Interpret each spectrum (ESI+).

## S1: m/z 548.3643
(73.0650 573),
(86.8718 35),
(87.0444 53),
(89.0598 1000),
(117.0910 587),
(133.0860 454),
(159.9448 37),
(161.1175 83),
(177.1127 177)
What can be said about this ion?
C24H54NO12+; most likely C24H50O12 as [M+NH4]+. No structure assigned. Estimated probability 0.99. Retention time: 3.4 min.
Ranked candidates for C24H50O12 [M+NH4]+: CCOCCOCCOCCOCCOCCOCCOCCOCCOCCOCCOCCO (in silico) (0.20) | CCC(O)COCCOCCOCCOCCOCCOCCOCCOCCOCCOCCO (0.03) | other (0.77)
Fragment ions: 73.0650: C4H9O+ | 87.0444: C4H7O2+ | 89.0598: C4H9O2+ | 117.0910: C6H13O2+ | 133.0860: C6H13O3+ | 161.1175: C8H17O3+ | 177.1127: C8H17O4+

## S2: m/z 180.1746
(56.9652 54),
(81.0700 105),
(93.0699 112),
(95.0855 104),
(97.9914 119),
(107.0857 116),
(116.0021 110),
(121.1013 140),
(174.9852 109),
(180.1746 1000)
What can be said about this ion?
Ion formula C12H22N+; adduct and structure open. May be an in-source fragment. Estimated probability 1.00. Retention time: 4.3 min.
Fragment ions: 81.0700: C6H9+ loss of C6H13N | 93.0699: C7H9+ loss of C5H13N | 95.0855: C7H11+ loss of C5H11N | 107.0857: C8H11+ loss of C4H11N | 121.1013: C9H13+ loss of C3H9N | 180.1746: C12H22N+ (precursor)

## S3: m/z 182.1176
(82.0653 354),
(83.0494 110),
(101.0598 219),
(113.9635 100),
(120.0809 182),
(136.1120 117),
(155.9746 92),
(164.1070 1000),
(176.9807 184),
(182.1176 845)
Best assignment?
C10H16NO2+; most likely C10H15NO2 as [M+H]+. No structure assigned. Estimated probability 0.99. Retention time: 3.9 min.
Ranked candidates for C10H15NO2 [M+H]+: Cc1cccn1CCCCC(=O)O (in silico) (0.06) | 5-(3-methyl-1H-pyrrol-2-yl)pentanoic acid, Cc1cc[nH]c1CCCCC(=O)O (0.05) | 5-(3-methylpyrrol-1-yl)pentanoic acid, Cc1ccn(CCCCC(=O)O)c1 (0.05) | other (0.84)
Fragment ions: 82.0653: C5H8N+ loss of C5H8O2 | 83.0494: C5H7O+ loss of C5H9NO | 101.0598: C5H9O2+ loss of C5H7N | 120.0809: C8H10N+ loss of C2H6O2 | 136.1120: C9H14N+ loss of CH2O2 | 164.1070: C10H14NO+ loss of H2O | 182.1176: C10H16NO2+ (precursor)

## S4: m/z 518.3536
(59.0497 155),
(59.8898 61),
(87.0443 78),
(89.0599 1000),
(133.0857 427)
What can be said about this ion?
C23H52NO11+; most likely C23H48O11 as [M+NH4]+. No structure assigned. Estimated probability 0.96. Retention time: 3.4 min.
Fragment ions: 59.0497: C3H7O+ | 87.0443: C4H7O2+ | 89.0599: C4H9O2+ | 133.0857: C6H13O3+

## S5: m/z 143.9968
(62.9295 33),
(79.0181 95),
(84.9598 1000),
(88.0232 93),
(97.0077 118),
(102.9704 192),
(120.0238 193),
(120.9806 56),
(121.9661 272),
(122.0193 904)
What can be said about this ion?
Unassigned. Retention time: 4.2 min.

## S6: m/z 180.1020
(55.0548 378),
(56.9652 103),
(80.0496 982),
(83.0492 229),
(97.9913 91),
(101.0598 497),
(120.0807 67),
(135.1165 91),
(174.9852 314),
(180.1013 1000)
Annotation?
Ion formula C10H14NO2+; adduct and structure open. Estimated probability 1.00. Retention time: 3.7 min.
Ranked candidates for C10H14NO2 [M]+: carboxybutylpyridinium, O=C(O)CCCC[n+]1ccccc1 (0.29) | other (0.71)
Fragment ions: 55.0548: C4H7+ loss of C6H7NO2 | 80.0496: C5H6N+ loss of C5H8O2 | 83.0492: C5H7O+ loss of C5H7NO | 101.0598: C5H9O2+ loss of C5H5N | 120.0807: C8H10N+ loss of C2H4O2 | 180.1013: C10H14NO2+ (precursor)

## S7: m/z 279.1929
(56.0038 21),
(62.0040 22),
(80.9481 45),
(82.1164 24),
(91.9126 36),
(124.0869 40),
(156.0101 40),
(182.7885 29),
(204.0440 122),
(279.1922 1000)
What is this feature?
Not annotated. Retention time: 4.1 min.

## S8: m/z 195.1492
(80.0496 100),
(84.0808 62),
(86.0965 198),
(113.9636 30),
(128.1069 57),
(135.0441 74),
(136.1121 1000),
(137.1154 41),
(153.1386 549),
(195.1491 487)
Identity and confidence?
Ion formula C11H19N2O+; adduct and structure open. Estimated probability 0.99. Retention time: 3.5 min.
Fragment ions: 80.0496: C5H6N+ loss of C6H13NO | 84.0808: C5H10N+ loss of C6H9NO | 86.0965: C5H12N+ loss of C6H7NO | 128.1069: C7H14NO+ loss of C4H5N | 136.1121: C9H14N+ loss of C2H5NO | 153.1386: C9H17N2+ loss of C2H2O | 195.1491: C11H19N2O+ (precursor)

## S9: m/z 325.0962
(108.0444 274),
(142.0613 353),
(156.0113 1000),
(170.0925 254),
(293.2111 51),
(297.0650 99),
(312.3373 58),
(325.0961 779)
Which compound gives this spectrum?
C13H17N4O4S+; most likely C13H16N4O4S as [M+H]+. No structure assigned. Estimated probability 0.99. Retention time: 4.1 min.
Ranked candidates for C13H16N4O4S [M+H]+: CCOc1nc(NS(=O)(=O)c2ccc(N)cc2)cc(OC)n1 (in silico) (0.09) | CCOc1cc(NS(=O)(=O)c2ccc(N)cc2)nc(OC)n1 (in silico) (0.05) | CCOc1cc(OC)nc(NS(=O)(=O)c2ccc(N)cc2)n1 (in silico) (0.03) | other (0.83)
Fragment ions: 108.0444: C6H6NO+ | 142.0613: C5H8N3O2+ loss of C8H9NO2S | 156.0113: C6H6NO2S+ loss of C7H11N3O2 | 170.0925: C7H12N3O2+ loss of C6H5NO2S | 297.0650: C11H13N4O4S+ loss of C2H4 | 325.0961: C13H17N4O4S+ (precursor)

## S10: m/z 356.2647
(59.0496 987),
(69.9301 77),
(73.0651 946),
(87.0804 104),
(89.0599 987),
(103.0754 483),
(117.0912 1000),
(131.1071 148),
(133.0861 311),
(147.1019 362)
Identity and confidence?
C16H38NO7+; most likely C16H34O7 as [M+NH4]+. No structure assigned. Estimated probability 0.99. Retention time: 3.4 min.
Fragment ions: 59.0496: C3H7O+ | 73.0651: C4H9O+ | 87.0804: C5H11O+ | 89.0599: C4H9O2+ | 103.0754: C5H11O2+ | 117.0912: C6H13O2+ | 131.1071: C7H15O2+ | 133.0861: C6H13O3+ | 147.1019: C7H15O3+

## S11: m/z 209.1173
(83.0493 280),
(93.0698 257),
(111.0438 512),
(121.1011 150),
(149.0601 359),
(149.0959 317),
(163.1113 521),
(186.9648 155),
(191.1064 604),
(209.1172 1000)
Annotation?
Ion formula C12H17O3+; adduct and structure open. Estimated probability 1.00. Retention time: 3.5 min.
Fragment ions: 83.0493: C5H7O+ loss of C7H10O2 | 93.0698: C7H9+ loss of C5H8O3 | 111.0438: C6H7O2+ loss of C6H10O | 121.1011: C9H13+ loss of C3H4O3 | 149.0601: C9H9O2+ loss of C3H8O | 149.0959: C10H13O+ loss of C2H4O2 | 163.1113: C11H15O+ loss of CH2O2 | 191.1064: C12H15O2+ loss of H2O | 209.1172: C12H17O3+ (precursor)

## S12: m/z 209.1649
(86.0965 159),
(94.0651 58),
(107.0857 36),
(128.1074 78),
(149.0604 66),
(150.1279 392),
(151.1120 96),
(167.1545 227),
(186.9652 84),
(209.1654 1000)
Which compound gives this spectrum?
C12H21N2O+; most likely C12H20N2O as [M+H]+. No structure assigned. Estimated probability 0.93. Retention time: 3.9 min.
Fragment ions: 86.0965: C5H12N+ loss of C7H9NO | 94.0651: C6H8N+ loss of C6H13NO | 107.0857: C8H11+ loss of C4H10N2O | 128.1074: C7H14NO+ loss of C5H7N | 150.1279: C10H16N+ loss of C2H5NO | 151.1120: C10H15O+ loss of C2H6N2 | 167.1545: C10H19N2+ loss of C2H2O | 209.1654: C12H21N2O+ (precursor)

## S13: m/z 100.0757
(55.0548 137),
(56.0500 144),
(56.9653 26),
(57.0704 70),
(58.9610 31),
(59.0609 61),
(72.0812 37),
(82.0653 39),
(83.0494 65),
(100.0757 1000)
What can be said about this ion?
Ion formula C5H10NO+; adduct and structure open. Estimated probability 1.00. Retention time: 3.4 min.
Fragment ions: 55.0548: C4H7+ loss of CH3NO | 56.0500: C3H6N+ loss of C2H4O | 57.0704: C4H9+ loss of HNCO | 72.0812: C4H10N+ loss of CO | 82.0653: C5H8N+ loss of H2O | 83.0494: C5H7O+ loss of NH3 | 100.0757: C5H10NO+ (precursor)

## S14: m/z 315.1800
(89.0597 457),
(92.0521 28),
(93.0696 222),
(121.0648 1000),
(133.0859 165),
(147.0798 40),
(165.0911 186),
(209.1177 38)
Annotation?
Ion formula C16H27O6+; adduct and structure open. Class: Phenol ethers. Estimated probability 1.00. Retention time: 3.8 min.
Fragment ions: 89.0597: C4H9O2+ | 93.0696: C7H9+ | 121.0648: C8H9O+ loss of C8H18O5 | 133.0859: C6H13O3+ loss of C10H14O3 | 165.0911: C10H13O2+ loss of C6H14O4

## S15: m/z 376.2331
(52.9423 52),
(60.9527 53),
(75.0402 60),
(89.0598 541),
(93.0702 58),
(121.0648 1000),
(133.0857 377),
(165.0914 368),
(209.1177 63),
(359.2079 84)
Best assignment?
Ion formula C18H34NO7+; adduct and structure open. Class: Phenol ethers. Estimated probability 1.00. Retention time: 4.0 min.
Fragment ions: 89.0598: C4H9O2+ | 93.0702: C7H9+ | 121.0648: C8H9O+ | 133.0857: C6H13O3+ | 165.0914: C10H13O2+ | 359.2079: C18H31O7+ loss of NH3

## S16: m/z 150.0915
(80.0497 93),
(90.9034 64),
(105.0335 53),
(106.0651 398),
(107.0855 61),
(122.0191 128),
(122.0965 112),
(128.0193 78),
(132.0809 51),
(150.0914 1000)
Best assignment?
Ion formula C9H12NO+; adduct and structure open. Estimated probability 1.00. Retention time: 3.5 min.
Fragment ions: 80.0497: C5H6N+ loss of C4H6O | 105.0335: C7H5O+ loss of C2H7N | 106.0651: C7H8N+ loss of C2H4O | 107.0855: C8H11+ loss of HNCO | 122.0965: C8H12N+ loss of CO | 132.0809: C9H10N+ loss of H2O | 150.0914: C9H12NO+ (precursor)

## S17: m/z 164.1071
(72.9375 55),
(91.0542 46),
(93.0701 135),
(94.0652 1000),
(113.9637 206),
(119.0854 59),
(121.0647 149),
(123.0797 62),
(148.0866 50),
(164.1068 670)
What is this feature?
C10H14NO+; most likely C10H13NO as [M+H]+. No structure assigned. Estimated probability 0.96. Retention time: 3.7 min.
Fragment ions: 91.0542: C7H7+ loss of C3H7NO | 93.0701: C7H9+ loss of C3H5NO | 94.0652: C6H8N+ loss of C4H6O | 119.0854: C9H11+ loss of CH3NO | 121.0647: C8H9O+ loss of C2H5N | 123.0797: C8H11O+ loss of C2H3N | 164.1068: C10H14NO+ (precursor)

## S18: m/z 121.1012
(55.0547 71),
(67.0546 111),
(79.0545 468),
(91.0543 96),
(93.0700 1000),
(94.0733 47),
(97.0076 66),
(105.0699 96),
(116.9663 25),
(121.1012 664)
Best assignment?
Ion formula C9H13+; adduct and structure open. Estimated probability 1.00. Retention time: 3.3 min.
Fragment ions: 55.0547: C4H7+ loss of C5H6 | 67.0546: C5H7+ loss of C4H6 | 79.0545: C6H7+ loss of C3H6 | 91.0543: C7H7+ loss of C2H6 | 93.0700: C7H9+ loss of C2H4 | 105.0699: C8H9+ loss of CH4 | 121.1012: C9H13+ (precursor)

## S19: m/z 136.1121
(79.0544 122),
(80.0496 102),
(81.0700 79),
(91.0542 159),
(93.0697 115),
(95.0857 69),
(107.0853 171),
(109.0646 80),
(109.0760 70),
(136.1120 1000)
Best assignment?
Ion formula C9H14N+; adduct and structure open. May be an in-source fragment. Estimated probability 1.00. Retention time: 3.5 min.
Fragment ions: 79.0544: C6H7+ loss of C3H7N | 80.0496: C5H6N+ loss of C4H8 | 81.0700: C6H9+ loss of C3H5N | 91.0542: C7H7+ loss of C2H7N | 93.0697: C7H9+ loss of C2H5N | 95.0857: C7H11+ loss of C2H3N | 107.0853: C8H11+ loss of CH3N | 136.1120: C9H14N+ (precursor)

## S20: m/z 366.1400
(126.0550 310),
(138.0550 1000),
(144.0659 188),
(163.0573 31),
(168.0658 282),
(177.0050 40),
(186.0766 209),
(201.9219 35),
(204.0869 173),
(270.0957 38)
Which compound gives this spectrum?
Neutral formula C14H25NO11 ([M+H-H2O]+); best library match Gal.beta.1-4GlcNAc, SMILES CC(=O)NC1C(O)OC(CO)C(OC2OC(CO)C(O)C(O)C2O)C1O. Alternative with the same formula: Glycan Lacto-N-biose (CC(=O)NC1C(O)OC(CO)C(O)C1OC1OC(CO)C(O)C(O)C1O). Retention time: 3.4 min.
Fragment ions: 126.0550: C6H8NO2+ | 138.0550: C7H8NO2+ | 144.0659: C6H10NO3+ | 168.0658: C8H10NO3+ loss of C6H14O7 | 186.0766: C8H12NO4+ loss of C6H12O6 | 204.0869: C8H14NO5+ loss of C6H10O5

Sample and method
Source: Homo sapiens
MS platform: Q Exactive
Time: waking
Extract: 80% methanol
Material: saliva
Study: SEED - Saliva Dataset
